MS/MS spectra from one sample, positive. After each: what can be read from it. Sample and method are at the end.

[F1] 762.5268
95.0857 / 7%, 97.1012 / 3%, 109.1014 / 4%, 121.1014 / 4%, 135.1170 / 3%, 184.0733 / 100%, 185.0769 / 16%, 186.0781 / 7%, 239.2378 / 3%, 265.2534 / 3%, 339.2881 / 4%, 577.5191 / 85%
Fragments: 577.5191 C37H69O4+, 109.1014 C8H13+, 95.0857 C7H11+. Fragments are those of a phosphatidylserine. Mass fits PS 34:1, C40H76NO10P, as [M+H]+. Elutes at 52.2 min.

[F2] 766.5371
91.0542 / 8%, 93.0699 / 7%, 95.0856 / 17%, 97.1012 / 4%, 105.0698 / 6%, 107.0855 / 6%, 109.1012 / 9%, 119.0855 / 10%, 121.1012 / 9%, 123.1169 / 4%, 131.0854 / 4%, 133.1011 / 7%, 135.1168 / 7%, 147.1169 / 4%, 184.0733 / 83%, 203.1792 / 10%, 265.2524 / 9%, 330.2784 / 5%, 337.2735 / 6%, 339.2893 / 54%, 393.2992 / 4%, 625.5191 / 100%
Ion formula C43H77NO8P+; adduct and structure open. Likely class: Glycerophospholipids. (p = 1.00). Elutes at 55.6 min.

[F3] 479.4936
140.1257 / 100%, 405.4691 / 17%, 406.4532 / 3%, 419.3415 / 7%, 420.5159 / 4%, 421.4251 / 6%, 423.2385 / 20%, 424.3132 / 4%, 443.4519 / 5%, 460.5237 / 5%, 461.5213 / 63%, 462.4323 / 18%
Not annotated. Elutes at 49.2 min.

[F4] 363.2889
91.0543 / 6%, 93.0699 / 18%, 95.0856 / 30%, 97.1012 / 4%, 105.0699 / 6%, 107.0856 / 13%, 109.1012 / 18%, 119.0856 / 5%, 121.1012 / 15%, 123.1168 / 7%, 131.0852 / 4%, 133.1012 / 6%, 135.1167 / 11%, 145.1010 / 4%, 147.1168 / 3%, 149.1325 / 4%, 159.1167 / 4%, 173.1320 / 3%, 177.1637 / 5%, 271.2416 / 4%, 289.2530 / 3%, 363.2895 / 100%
Lipid MG 20:3 (C23H40O4, [M+H-H2O]+); chains and positions are not fixed. (p = 0.93). Elutes at 48.9 min.

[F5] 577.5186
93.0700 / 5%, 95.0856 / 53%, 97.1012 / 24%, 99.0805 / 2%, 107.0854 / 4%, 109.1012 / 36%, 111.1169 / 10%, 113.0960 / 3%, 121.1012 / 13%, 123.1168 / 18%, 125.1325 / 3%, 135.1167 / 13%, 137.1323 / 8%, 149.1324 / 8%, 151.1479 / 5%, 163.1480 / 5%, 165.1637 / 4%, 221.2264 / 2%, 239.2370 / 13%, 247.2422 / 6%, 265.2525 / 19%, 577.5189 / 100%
Assigned ions: 265.2525 C18H33O+, 109.1012 C8H13+, 97.1012 C7H13+, 95.0856 C7H11+. Ion formula C37H69O4+; adduct and structure open. Likely class: Glycerolipids. (p = 1.00). Elutes at 50.3 min.

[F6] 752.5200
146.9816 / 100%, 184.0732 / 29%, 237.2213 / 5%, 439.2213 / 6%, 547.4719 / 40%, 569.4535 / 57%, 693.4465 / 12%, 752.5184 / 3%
C40H76NNaO8P+; most likely C40H76NO8P as [M+Na]+. No structure assigned. Likely class: Glycerophospholipids. (p = 0.97). Elutes at 51.3 min.

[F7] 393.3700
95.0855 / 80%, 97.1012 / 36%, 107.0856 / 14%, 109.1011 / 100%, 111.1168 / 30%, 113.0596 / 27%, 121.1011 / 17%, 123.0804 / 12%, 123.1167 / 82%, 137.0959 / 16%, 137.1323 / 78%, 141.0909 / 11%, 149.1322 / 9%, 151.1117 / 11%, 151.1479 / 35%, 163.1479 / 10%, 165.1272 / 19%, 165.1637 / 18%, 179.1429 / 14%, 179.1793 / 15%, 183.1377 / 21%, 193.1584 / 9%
Tentative composition C26H49O2+. (p = 0.82). Elutes at 48.0 min.

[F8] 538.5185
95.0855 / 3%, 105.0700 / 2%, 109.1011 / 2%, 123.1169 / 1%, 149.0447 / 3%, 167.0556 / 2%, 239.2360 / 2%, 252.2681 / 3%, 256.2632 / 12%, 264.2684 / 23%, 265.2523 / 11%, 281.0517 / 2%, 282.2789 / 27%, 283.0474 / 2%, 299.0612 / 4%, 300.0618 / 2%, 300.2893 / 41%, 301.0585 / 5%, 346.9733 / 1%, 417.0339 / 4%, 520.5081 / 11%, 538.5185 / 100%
Cer 18:1;O2/16:0, C34H67NO3, [M+H]+; ceramide by its class-specific fragments. Elutes at 52.2 min.

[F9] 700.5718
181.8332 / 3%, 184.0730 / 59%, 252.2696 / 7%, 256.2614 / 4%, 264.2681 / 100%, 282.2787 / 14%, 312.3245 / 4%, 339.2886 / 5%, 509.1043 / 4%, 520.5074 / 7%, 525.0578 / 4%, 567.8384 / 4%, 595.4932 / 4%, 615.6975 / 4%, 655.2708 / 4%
Level 3: HexCer 18:1;O2/16:0 | C40H77NO8 | [M+H]+. Elutes at 53.9 min.

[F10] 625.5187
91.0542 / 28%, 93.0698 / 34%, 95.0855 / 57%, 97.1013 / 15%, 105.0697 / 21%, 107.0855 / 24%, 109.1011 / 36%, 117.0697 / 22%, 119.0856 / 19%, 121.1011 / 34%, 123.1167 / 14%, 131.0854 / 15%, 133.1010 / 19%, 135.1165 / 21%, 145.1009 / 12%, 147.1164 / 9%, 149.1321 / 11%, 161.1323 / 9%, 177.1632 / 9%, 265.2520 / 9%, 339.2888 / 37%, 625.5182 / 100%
Assigned ions: 339.2888 C21H39O3+, 95.0855 C7H11+. C41H69O4+; most likely C41H70O5 as [M+H-H2O]+. No structure assigned. Likely class: Glycerolipids. (p = 0.97). Elutes at 48.3 min.

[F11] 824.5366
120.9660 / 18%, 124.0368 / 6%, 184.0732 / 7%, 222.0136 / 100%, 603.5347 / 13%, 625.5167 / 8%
C43H80NNaO10P+; most likely C43H80NO10P as [M+Na]+. No structure assigned. Likely class: Glycerophospholipids. (p = 0.96). Elutes at 53.1 min.
Chance of each structure for C43H80NO10P [M+Na]+: CCCCCCCCC=CCCCCCCCC(=O)OCC(COP(=O)(O)OCC(N)C(=O)OC)OC(=O)CCCCCCCC=CCCCCCCCC 0.25; CCCCCCCCC=CCCCCCCCC(=O)OCC(COP(=O)(O)OCCNCC(=O)O)OC(=O)CCCCCCCC=CCCCCCCCC (in silico) 0.05; something else 0.70

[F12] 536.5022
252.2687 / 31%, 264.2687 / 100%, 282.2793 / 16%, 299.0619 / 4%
Lipid: Cer 18:1;O2/16:1 (C34H65NO3, [M+H]+). Elutes at 55.6 min.

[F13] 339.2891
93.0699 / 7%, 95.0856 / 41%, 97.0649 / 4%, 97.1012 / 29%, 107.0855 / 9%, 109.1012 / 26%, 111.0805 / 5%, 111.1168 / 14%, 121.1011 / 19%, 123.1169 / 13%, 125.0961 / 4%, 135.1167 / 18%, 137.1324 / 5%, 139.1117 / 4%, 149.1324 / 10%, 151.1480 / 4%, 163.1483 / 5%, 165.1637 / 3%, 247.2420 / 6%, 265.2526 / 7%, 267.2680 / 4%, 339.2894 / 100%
Fragments: 97.1012 C7H13+, 95.0856 C7H11+. Ion formula C21H39O3+; adduct and structure open. (p = 1.00). Elutes at 44.0 min.

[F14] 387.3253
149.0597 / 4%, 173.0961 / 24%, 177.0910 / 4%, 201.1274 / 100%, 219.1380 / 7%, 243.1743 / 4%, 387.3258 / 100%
Tentative composition C26H43O2+. (p = 0.64). Elutes at 44.0 min.

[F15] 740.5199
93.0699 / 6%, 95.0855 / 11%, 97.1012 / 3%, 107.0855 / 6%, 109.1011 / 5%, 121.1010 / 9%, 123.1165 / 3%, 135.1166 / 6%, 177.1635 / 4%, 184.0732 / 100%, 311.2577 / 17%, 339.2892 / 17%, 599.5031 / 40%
Ion formula C41H75NO8P+; adduct and structure open. (p = 1.00). Elutes at 54.8 min.

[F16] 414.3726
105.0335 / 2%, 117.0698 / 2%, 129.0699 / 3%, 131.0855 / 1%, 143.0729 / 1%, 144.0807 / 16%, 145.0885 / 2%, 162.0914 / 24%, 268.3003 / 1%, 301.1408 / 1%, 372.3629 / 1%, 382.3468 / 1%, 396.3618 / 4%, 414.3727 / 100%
Peaks explained: 396.3618 C28H46N+, 162.0914 C10H12NO+, 144.0807 C10H10N+. Ion formula C28H48NO+; adduct and structure open. Likely class: Benzene and substituted derivatives. (p = 0.99). Elutes at 47.0 min.
Chance of each structure for C28H47NO [M+H]+: 3-(octadecylamino)-1-phenylbut-2-en-1-one, CCCCCCCCCCCCCCCCCCNC(C)=CC(=O)c1ccccc1 0.19; something else 0.81

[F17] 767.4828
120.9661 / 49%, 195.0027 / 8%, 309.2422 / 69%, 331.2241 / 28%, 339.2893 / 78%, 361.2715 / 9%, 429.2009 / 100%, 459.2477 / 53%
Fragments: 429.2009 C19H35NaO7P+, 339.2893 C21H39O3+. C40H73NaO10P+; most likely C40H73O10P as [M+Na]+. No structure assigned. (p = 0.93). Elutes at 44.0 min.

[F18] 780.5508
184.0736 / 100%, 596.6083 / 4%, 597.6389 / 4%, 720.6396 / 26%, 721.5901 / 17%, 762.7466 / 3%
Fragments are those of a phosphatidylcholine. Mass fits PC 36:5, C44H78NO8P, as [M+H]+. Elutes at 52.9 min.

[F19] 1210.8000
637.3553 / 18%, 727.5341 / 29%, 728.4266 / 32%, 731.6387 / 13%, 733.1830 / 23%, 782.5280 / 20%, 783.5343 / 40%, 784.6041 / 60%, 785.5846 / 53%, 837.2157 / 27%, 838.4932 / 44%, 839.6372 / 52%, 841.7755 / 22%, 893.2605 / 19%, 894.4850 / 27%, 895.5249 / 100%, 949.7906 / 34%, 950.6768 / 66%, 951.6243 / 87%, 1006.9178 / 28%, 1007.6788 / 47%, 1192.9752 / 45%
No annotation. Elutes at 53.5 min.

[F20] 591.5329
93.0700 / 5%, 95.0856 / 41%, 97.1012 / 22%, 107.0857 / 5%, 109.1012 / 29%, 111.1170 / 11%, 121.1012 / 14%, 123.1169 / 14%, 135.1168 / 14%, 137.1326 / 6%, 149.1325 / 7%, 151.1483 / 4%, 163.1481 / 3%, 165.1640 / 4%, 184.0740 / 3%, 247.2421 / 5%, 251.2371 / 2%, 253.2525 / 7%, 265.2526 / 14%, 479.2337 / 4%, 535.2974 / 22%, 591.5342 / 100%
C38H71O4+; most likely C38H72O5 as [M+H-H2O]+. No structure assigned. Likely class: Glycerolipids. (p = 0.94). Elutes at 52.7 min.

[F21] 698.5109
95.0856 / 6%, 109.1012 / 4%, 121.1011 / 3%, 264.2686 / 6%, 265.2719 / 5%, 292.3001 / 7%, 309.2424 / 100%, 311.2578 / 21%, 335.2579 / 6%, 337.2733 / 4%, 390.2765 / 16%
Main product ions: 390.2765 C20H41NO4P+, 335.2579 C21H35O3+, 311.2578 C19H35O3+, 309.2424 C19H33O3+, 292.3001 C20H38N+, 95.0856 C7H11+. Ion formula C39H73NO7P+; adduct and structure open. Likely class: Glycerophospholipids. (p = 1.00). Elutes at 55.7 min.

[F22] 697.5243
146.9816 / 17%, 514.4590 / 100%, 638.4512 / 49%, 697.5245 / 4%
Lipid SM 32:1;O2 (C37H75N2O6P, [M+Na]+); chains and positions are not fixed. (p = 0.97). Elutes at 47.6 min.

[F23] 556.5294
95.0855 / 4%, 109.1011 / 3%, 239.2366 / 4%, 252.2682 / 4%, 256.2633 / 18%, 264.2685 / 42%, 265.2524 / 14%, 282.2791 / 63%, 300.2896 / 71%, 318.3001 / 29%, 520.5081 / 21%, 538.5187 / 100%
C34H70NO4+; most likely C34H69NO4 as [M+H]+. No structure assigned. Likely class: Sphingolipids. (p = 0.97). Elutes at 52.1 min.

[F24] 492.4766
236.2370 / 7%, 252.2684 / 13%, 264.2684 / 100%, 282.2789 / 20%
Lipid: Cer 18:1;O2/14:0 (C32H63NO3, [M+H-H2O]+). Elutes at 53.8 min.

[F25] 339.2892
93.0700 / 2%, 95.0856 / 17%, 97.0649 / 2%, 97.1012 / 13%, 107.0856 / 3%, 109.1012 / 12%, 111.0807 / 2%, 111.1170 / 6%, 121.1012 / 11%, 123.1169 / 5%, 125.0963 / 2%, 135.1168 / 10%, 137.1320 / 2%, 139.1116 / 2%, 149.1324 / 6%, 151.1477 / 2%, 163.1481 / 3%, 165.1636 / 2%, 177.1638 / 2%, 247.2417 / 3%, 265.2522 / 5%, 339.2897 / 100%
Main product ions: 109.1012 C8H13+, 97.1012 C7H13+, 95.0856 C7H11+. Ion formula C21H39O3+; adduct and structure open. (p = 1.00). Elutes at 45.0 min.

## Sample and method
Organism: Homo sapiens
Acquired on: LTQ Orbitrap Velos
Time: 12 h
Treatment: icMERS-CoV infection
Extract: MPLEx chloroform/methanol, lipid phase
Method: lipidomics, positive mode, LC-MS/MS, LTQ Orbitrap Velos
Material: primary human airway epithelial cells
Project: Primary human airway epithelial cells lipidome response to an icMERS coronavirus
Keywords: omics, lipidomics, MERS-CoV, CoronaMassKB
